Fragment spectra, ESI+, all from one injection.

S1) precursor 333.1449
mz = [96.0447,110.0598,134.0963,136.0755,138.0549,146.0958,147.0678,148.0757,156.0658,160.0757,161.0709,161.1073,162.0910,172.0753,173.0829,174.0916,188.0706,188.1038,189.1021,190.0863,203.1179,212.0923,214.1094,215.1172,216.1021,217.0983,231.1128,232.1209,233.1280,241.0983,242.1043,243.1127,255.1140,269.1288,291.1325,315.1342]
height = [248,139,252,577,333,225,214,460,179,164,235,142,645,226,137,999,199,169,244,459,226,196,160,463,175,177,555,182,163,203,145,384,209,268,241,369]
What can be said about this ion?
Formula C17H20N2O5 ([M+H]+), rings plus double bonds: 9. No structure assigned. tR 4.5 min.

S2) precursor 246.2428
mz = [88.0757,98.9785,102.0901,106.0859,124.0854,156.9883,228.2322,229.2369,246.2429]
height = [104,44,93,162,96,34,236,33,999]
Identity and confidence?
Composition C14H32NO2+; not identified further. Estimated probability 1.00. tR 5.1 min.

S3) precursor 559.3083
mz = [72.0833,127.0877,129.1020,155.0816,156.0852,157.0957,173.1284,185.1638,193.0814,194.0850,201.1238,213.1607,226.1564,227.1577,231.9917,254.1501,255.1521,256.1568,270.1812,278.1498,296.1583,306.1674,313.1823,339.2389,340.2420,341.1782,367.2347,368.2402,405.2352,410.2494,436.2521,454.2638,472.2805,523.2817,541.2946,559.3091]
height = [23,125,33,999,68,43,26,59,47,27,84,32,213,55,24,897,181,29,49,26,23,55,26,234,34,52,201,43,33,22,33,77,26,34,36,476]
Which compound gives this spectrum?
Fragments: 339.2389 C17H31N4O3+, 254.1501 C12H20N3O3+, 155.0816 C7H11N2O2+. C24H43N6O9+; most likely C24H42N6O9 as [M+H]+. No structure assigned. Likely class: Polypeptides. Estimated probability 0.98. tR 3.2 min.
Structure candidates for C24H42N6O9 [M+H]+, most likely first: 0.23 CC(C)CC(NC(=O)C(NC(=O)CNC(=O)C1CCCN1)C(C)C)C(=O)NC(CO)C(=O)NC(CO)C(=O)O; 0.04 CCC(C)C(NC(=O)C(NC(=O)CNC(=O)C1CCCN1)C(C)C)C(=O)NC(CO)C(=O)NC(CO)C(=O)O (in silico); 0.73 not listed

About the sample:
Organism or sample type: Homo sapiens
MS platform: maXis
Run details: extract: ethanol-water (9:1); clinical group: AIDS; method: C18 reverse phase, positive ESI, Bruker maXis Impact HD; material: blood plasma
Data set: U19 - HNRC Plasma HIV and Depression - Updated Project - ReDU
